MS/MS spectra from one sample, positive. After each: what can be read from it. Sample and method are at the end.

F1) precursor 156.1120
Dominant (25-100%)	124.086 [C6H10N3+], 156.112 [C7H14N3O+ (precursor)]
Intermediate (5-25%)	114.090 [C6H12NO+], 138.101 [C7H12N3+]
Minor (0-5%)	96.055, 96.080, 99.091, 110.059, 110.095, 138.090
Assignment: Likely formula C7H13N3O ([M+H]+, ion C7H14N3O+). It comes off at 0.5 min.

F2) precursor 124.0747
Dominant (25-100%)	124.075 [C7H10NO+ (precursor)]
Intermediate (5-25%)	96.080 [C6H10N+]
Minor (0-5%)	79.054 [C6H7+], 80.049 [C5H6N+], 81.057, 81.069 [C6H9+], 82.065 [C5H8N+], 96.044 [C5H6NO+], 106.064 [C7H8N+], 109.051
Assignment: The ion is C7H10NO+. It comes off at 0.6 min.

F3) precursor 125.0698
Dominant (25-100%)	125.070 [C6H9N2O+ (precursor)]
Intermediate (5-25%)	97.075 [C5H9N2+]
Minor (0-5%)	80.049 [C5H6N+], 82.065 [C5H8N+], 83.060 [C4H7N2+], 84.044 [C4H6NO+], 84.080, 98.096, 108.043 [C6H6NO+], 108.080
Assignment: Likely formula C6H8N2O ([M+H]+, ion C6H9N2O+). It comes off at 0.4 min.

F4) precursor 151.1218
Dominant (25-100%)	134.095 [C9H12N+], 151.122 [C9H15N2+ (precursor)]
Intermediate (5-25%)	108.080 [C7H10N+]
Minor (0-5%)	93.069, 109.075, 117.069, 123.091 [C7H11N2+], 132.080, 136.098
Assignment: The ion is C9H15N2+. It comes off at 0.8 min.

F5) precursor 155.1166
Dominant (25-100%)	155.116 [C8H15N2O+ (precursor)]
Intermediate (5-25%)	82.065 [C5H8N+], 84.080 [C5H10N+], 110.059 [C6H8NO+], 113.070 [C5H9N2O+], 127.086 [C6H11N2O+], 127.122 [C7H15N2+], 137.070, 137.106 [C8H13N2+], 138.090 [C8H12NO+]
Assignment: The ion is C8H15N2O+. It comes off at 0.5 min.

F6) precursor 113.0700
Dominant (25-100%)	85.039 [C3H5N2O+], 113.070 [C5H9N2O+ (precursor)]
Intermediate (5-25%)	96.044 [C5H6NO+]
Minor (0-5%)	85.064, 85.075 [C4H9N2+], 95.048, 95.059, 96.080
Assignment: The ion is C5H9N2O+. It comes off at 0.6 min.

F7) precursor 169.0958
Dominant (25-100%)	139.085 [C7H11N2O+], 151.085 [C8H11N2O+], 169.095 [C8H13N2O2+ (precursor)]
Intermediate (5-25%)	84.080 [C5H10N+], 109.075 [C6H9N2+], 123.091 [C7H11N2+], 137.070 [C7H9N2O+], 151.122, 152.070 [C8H10NO2+], 152.106
Assignment: The ion is C8H13N2O2+. It comes off at 0.4 min.

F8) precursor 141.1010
Dominant (25-100%)	99.091 [C5H11N2+]
Intermediate (5-25%)	82.065 [C5H8N+], 85.075 [C4H9N2+], 100.075 [C5H10NO+], 141.101 [C7H13N2O+ (precursor)]
Minor (0-5%)	110.059
Assignment: The ion is C7H13N2O+. It comes off at 0.6 min.

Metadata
Species: Homo sapiens
Instrument: Q Exactive
Preparation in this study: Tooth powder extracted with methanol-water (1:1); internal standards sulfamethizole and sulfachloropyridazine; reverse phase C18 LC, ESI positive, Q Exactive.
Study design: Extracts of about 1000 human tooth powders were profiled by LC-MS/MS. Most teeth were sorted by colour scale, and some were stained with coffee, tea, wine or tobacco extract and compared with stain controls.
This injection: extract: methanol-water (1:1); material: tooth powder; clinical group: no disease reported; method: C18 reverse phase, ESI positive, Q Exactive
Dataset: phase2 1000 teeth
Keywords: Teeth, Stains
Accession: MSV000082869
